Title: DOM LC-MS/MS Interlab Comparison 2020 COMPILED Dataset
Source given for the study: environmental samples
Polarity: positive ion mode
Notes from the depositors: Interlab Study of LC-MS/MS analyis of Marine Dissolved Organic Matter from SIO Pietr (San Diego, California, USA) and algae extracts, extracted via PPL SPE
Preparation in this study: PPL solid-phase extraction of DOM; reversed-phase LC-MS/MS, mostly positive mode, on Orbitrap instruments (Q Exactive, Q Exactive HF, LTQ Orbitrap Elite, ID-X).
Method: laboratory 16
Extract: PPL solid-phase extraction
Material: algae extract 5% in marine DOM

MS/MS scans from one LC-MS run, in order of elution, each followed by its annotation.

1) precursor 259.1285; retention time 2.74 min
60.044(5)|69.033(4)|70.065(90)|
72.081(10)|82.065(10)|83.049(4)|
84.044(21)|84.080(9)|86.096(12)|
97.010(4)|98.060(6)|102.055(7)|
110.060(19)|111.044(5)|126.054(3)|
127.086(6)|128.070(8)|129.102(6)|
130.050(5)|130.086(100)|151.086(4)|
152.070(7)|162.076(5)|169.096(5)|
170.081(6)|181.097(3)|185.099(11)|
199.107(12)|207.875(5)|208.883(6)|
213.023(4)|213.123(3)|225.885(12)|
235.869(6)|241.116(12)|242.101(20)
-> Ion C11H19N2O5+, likely [M+H]+ of C11H18N2O5; structure open.
Assigned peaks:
242.101 C11H16NO5+
199.107 C9H15N2O3+
170.081 C8H12NO3+
169.096 C8H13N2O2+
162.076 C6H12NO4+
152.070 C8H10NO2+
151.086 C8H11N2O+
130.086 C6H12NO2+
130.050 C5H8NO3+
129.102 C6H13N2O+
128.070 C6H10NO2+
127.086 C6H11N2O+
111.044 C6H7O2+
110.060 C6H8NO+
102.055 C4H8NO2+
98.060 C5H8NO+
86.096 C5H12N+
84.080 C5H10N+
84.044 C4H6NO+
82.065 C5H8N+
72.081 C4H10N+
70.065 C4H8N+
60.044 C2H6NO+

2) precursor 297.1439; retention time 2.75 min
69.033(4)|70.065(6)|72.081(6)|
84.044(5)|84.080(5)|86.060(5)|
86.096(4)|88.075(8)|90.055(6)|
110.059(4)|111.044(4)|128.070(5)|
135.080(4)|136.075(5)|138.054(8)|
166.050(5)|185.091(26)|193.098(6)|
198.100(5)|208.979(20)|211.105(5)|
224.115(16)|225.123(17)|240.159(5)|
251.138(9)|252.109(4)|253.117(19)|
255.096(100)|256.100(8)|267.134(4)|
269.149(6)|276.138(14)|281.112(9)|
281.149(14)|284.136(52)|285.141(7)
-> Best ion formula, uncertain: C14H21N2O5+.
Assigned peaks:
284.136 C13H20N2O5+•
281.112 C13H17N2O5+
269.149 C13H21N2O4+
267.134 C13H19N2O4+
255.096 C11H15N2O5+
253.117 C12H17N2O4+
251.138 C13H19N2O3+
225.123 C11H17N2O3+
224.115 C11H16N2O3+•
193.098 C10H13N2O2+
185.091 C8H13N2O3+
166.050 C8H8NO3+
138.054 C7H8NO2+
136.075 C8H10NO+
128.070 C6H10NO2+
111.044 C6H7O2+
110.059 C6H8NO+
90.055 C3H8NO2+
88.075 C4H10NO+
86.096 C5H12N+
86.060 C4H8NO+
84.080 C5H10N+
84.044 C4H6NO+
72.081 C4H10N+
70.065 C4H8N+
69.033 C4H5O+

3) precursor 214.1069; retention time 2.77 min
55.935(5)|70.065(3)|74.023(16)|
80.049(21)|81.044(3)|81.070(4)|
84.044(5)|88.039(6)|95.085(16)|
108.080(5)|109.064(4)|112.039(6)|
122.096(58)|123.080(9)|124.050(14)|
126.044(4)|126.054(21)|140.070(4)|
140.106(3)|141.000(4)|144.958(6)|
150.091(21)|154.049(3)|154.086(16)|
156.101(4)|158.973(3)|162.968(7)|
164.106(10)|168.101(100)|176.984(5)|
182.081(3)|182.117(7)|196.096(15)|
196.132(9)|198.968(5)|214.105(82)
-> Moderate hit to kainic acid, C=C(C)C1CNC(C(=O)O)C1CC(=O)O; C10H15NO4 as [M+H]+. The formula is firmer than the structure.
Assigned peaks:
214.105 C10H16NO4+ precursor
196.096 C10H14NO3+
168.101 C9H14NO2+
154.086 C8H12NO2+
150.091 C9H12NO+
126.054 C6H8NO2+
123.080 C8H11O+
122.096 C8H12N+
112.039 C5H6NO2+
109.064 C7H9O+
108.080 C7H10N+
95.085 C7H11+
88.039 C3H6NO2+
84.044 C4H6NO+
81.070 C6H9+
80.049 C5H6N+
74.023 C2H4NO2+

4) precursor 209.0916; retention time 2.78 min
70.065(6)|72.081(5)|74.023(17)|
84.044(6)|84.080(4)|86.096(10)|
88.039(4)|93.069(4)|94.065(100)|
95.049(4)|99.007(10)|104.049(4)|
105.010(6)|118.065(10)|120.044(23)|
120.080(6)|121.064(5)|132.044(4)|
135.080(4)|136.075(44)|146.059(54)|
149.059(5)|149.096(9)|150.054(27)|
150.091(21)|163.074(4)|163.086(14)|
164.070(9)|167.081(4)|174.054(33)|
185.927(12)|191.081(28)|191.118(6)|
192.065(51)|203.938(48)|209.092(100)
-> Formula C10H12N2O3, ion [M+H]+. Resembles Kynurenine (Nc1ccccc1C(=O)CC(N)C(=O)O) but not peak for peak; possibly an isomer.
Assigned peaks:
209.092 C10H13N2O3+ precursor
192.065 C10H10NO3+
174.054 C10H8NO2+
164.070 C9H10NO2+
163.086 C9H11N2O+
150.054 C8H8NO2+
146.059 C9H8NO+
136.075 C8H10NO+
132.044 C8H6NO+
120.044 C7H6NO+
118.065 C8H8N+
104.049 C7H6N+
99.007 C4H3O3+
94.065 C6H8N+
88.039 C3H6NO2+
74.023 C2H4NO2+

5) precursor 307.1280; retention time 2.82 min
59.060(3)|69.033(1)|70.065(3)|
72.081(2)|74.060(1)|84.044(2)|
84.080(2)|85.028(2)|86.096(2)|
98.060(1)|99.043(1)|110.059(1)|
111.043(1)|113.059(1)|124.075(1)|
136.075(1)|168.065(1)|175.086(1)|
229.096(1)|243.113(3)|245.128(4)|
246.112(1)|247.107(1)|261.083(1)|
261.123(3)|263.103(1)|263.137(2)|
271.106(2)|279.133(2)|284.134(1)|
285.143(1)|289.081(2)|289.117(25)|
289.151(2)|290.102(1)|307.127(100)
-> Ion formula C15H19N2O5+; adduct and structure open.
Assigned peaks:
307.127 C15H19N2O5+ precursor
290.102 C15H16NO5+
289.117 C15H17N2O4+
279.133 C14H19N2O4+
263.103 C13H15N2O4+
261.123 C14H17N2O3+
247.107 C13H15N2O3+
246.112 C14H16NO3+
245.128 C14H17N2O2+
243.113 C14H15N2O2+
175.086 C10H11N2O+
168.065 C8H10NO3+
136.075 C8H10NO+
124.075 C7H10NO+
113.059 C6H9O2+
111.043 C6H7O2+
110.059 C6H8NO+
99.043 C5H7O2+
98.060 C5H8NO+
86.096 C5H12N+
85.028 C4H5O2+
84.080 C5H10N+
84.044 C4H6NO+
74.060 C3H8NO+
72.081 C4H10N+
70.065 C4H8N+
69.033 C4H5O+
59.060 C2H7N2+

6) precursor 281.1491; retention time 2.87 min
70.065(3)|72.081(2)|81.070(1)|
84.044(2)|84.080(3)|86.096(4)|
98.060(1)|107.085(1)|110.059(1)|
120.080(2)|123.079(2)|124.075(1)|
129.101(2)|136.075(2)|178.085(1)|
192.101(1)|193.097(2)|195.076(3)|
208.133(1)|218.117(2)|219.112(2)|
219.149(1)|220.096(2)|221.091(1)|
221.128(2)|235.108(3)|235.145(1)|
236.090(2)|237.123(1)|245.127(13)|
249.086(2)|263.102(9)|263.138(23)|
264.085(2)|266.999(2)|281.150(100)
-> Ion formula C14H21N2O4+; adduct and structure open.
Assigned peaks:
281.150 C14H21N2O4+ precursor
263.138 C14H19N2O3+
245.127 C14H17N2O2+
237.123 C12H17N2O3+
236.090 C12H14NO4+
221.128 C12H17N2O2+
221.091 C11H13N2O3+
220.096 C12H14NO3+
219.149 C13H19N2O+
219.112 C12H15N2O2+
218.117 C13H16NO2+
208.133 C12H18NO2+
195.076 C9H11N2O3+
193.097 C10H13N2O2+
192.101 C11H14NO2+
178.085 C10H12NO2+
136.075 C8H10NO+
129.101 C6H13N2O+
124.075 C7H10NO+
120.080 C8H10N+
110.059 C6H8NO+
107.085 C8H11+
98.060 C5H8NO+
86.096 C5H12N+
84.080 C5H10N+
84.044 C4H6NO+
81.070 C6H9+
72.081 C4H10N+
70.065 C4H8N+

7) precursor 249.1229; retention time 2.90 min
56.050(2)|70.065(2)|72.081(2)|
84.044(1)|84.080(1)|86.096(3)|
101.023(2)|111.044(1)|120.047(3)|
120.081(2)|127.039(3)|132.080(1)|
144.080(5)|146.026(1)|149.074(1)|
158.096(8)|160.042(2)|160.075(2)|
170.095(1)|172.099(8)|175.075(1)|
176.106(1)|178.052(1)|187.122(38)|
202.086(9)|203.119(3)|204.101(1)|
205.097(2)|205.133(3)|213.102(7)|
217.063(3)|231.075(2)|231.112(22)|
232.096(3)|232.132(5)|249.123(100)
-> Ion formula C13H17N2O3+; adduct and structure open.
Assigned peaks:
249.123 C13H17N2O3+ precursor
232.096 C13H14NO3+
231.112 C13H15N2O2+
213.102 C13H13N2O+
205.133 C12H17N2O+
205.097 C11H13N2O2+
202.086 C12H12NO2+
187.122 C12H15N2+
172.099 C11H12N2+•
160.075 C10H10NO+
158.096 C11H12N+
144.080 C10H10N+
127.039 C6H7O3+
120.081 C8H10N+
101.023 C4H5O3+
86.096 C5H12N+
72.081 C4H10N+
70.065 C4H8N+
56.050 C3H6N+

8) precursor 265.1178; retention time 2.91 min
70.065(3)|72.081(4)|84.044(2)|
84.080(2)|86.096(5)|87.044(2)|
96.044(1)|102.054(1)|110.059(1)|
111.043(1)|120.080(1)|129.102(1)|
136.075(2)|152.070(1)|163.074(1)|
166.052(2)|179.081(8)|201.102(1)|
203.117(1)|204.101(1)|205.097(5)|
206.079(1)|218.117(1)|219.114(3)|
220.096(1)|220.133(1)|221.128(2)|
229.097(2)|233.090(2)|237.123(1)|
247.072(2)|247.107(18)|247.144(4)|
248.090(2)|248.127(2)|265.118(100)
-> Ion formula C13H17N2O4+; adduct and structure open.
Assigned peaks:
265.118 C13H17N2O4+ precursor
248.090 C13H14NO4+
247.107 C13H15N2O3+
237.123 C12H17N2O3+
229.097 C13H13N2O2+
221.128 C12H17N2O2+
220.096 C12H14NO3+
205.097 C11H13N2O2+
204.101 C12H14NO2+
203.117 C12H15N2O+
201.102 C12H13N2O+
179.081 C9H11N2O2+
163.074 C10H11O2+
152.070 C8H10NO2+
136.075 C8H10NO+
129.102 C6H13N2O+
120.080 C8H10N+
111.043 C6H7O2+
110.059 C6H8NO+
102.054 C4H8NO2+
96.044 C5H6NO+
87.044 C4H7O2+
86.096 C5H12N+
84.080 C5H10N+
84.044 C4H6NO+
72.081 C4H10N+
70.065 C4H8N+

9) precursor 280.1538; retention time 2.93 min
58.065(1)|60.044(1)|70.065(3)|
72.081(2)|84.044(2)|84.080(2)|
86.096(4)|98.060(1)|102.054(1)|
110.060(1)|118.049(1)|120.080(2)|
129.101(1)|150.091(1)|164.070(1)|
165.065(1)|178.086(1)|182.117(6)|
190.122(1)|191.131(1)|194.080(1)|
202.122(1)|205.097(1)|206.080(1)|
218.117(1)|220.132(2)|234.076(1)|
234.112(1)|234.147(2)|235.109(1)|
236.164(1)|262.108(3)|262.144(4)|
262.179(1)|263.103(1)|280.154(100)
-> Ion formula C15H22NO4+; adduct and structure open.
Assigned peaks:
280.154 C15H22NO4+ precursor
262.144 C15H20NO3+
236.164 C14H22NO2+
234.112 C13H16NO3+
220.132 C13H18NO2+
218.117 C13H16NO2+
206.080 C11H12NO3+
202.122 C13H16NO+
194.080 C10H12NO3+
191.131 C12H17NO+•
190.122 C12H16NO+
182.117 C10H16NO2+
178.086 C10H12NO2+
164.070 C9H10NO2+
150.091 C9H12NO+
120.080 C8H10N+
118.049 C4H8NO3+
110.060 C6H8NO+
102.054 C4H8NO2+
98.060 C5H8NO+
86.096 C5H12N+
84.080 C5H10N+
84.044 C4H6NO+
72.081 C4H10N+
70.065 C4H8N+
60.044 C2H6NO+
58.065 C3H8N+

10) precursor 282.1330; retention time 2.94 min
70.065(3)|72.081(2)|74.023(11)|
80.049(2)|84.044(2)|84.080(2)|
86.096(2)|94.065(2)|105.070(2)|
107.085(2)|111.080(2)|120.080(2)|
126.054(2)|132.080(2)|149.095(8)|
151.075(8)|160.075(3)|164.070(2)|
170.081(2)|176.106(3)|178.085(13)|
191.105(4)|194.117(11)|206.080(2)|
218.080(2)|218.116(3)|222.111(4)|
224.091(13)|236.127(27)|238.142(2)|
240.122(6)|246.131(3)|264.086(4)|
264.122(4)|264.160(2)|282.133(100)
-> Ion C14H20NO5+, likely [M+H]+ of C14H19NO5; structure open.
Assigned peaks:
282.133 C14H20NO5+ precursor
264.122 C14H18NO4+
240.122 C12H18NO4+
236.127 C13H18NO3+
224.091 C11H14NO4+
218.116 C13H16NO2+
218.080 C12H12NO3+
206.080 C11H12NO3+
194.117 C11H16NO2+
191.105 C12H15O2+
178.085 C10H12NO2+
176.106 C11H14NO+
170.081 C8H12NO3+
164.070 C9H10NO2+
160.075 C10H10NO+
151.075 C9H11O2+
149.095 C10H13O+
132.080 C9H10N+
126.054 C6H8NO2+
120.080 C8H10N+
111.080 C7H11O+
107.085 C8H11+
105.070 C8H9+
94.065 C6H8N+
86.096 C5H12N+
84.080 C5H10N+
84.044 C4H6NO+
80.049 C5H6N+
74.023 C2H4NO2+
72.081 C4H10N+
70.065 C4H8N+
Ranked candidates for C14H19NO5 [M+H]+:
0.22 CC(=O)C=CC=C(C)C1CNC(C(=O)O)C1CC(=O)O (in silico)
0.78 something else

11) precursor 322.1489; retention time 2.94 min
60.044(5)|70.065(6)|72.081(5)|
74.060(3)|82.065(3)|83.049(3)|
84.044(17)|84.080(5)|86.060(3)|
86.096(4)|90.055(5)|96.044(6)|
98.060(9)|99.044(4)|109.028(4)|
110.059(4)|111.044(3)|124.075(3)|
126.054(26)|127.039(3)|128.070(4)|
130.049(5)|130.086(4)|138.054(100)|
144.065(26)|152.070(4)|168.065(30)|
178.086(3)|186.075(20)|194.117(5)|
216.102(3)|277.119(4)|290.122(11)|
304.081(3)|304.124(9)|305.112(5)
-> Ion C13H24NO8+, likely [M+H]+ of C13H23NO8; structure open.
Assigned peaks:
290.122 C12H20NO7+
194.117 C11H16NO2+
186.075 C8H12NO4+
168.065 C8H10NO3+
144.065 C6H10NO3+
138.054 C7H8NO2+
130.049 C5H8NO3+
128.070 C6H10NO2+
126.054 C6H8NO2+
110.059 C6H8NO+
98.060 C5H8NO+
96.044 C5H6NO+
90.055 C3H8NO2+
86.096 C5H12N+
84.080 C5H10N+
84.044 C4H6NO+
72.081 C4H10N+
70.065 C4H8N+
60.044 C2H6NO+
Ranked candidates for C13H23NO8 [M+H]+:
0.30 COC(=O)C(C)OC1C(O)C(CO)OC(OC)C1NC(C)=O
0.03 CC(=O)NC1C(OCCCCC(=O)O)OC(CO)C(O)C1O
0.67 something else

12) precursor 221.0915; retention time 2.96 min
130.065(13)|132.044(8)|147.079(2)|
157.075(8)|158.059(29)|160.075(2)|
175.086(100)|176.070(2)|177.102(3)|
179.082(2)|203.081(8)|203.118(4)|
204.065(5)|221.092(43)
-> Ion C11H13N2O3+, likely [M+H]+ of C11H12N2O3; structure open. Likely class: Indoles and derivatives.
Assigned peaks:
221.092 C11H13N2O3+ precursor
204.065 C11H10NO3+
203.081 C11H11N2O2+
175.086 C10H11N2O+
158.059 C10H8NO+
157.075 C10H9N2+
132.044 C8H6NO+
130.065 C9H8N+
Ranked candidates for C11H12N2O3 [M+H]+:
0.37 Oxindolylalanine, NC(CC1C(=O)Nc2ccccc21)C(=O)O
0.04 O=C(O)C1CC2c3ccccc3NOC2N1
0.04 2-(3-amino-2-oxo-3,4-dihydro-1H-quinolin-4-yl)acetic acid, NC1C(=O)Nc2ccccc2C1CC(=O)O
0.03 O=C(O)C1CC2(O)c3ccccc3NC2N1
0.52 something else
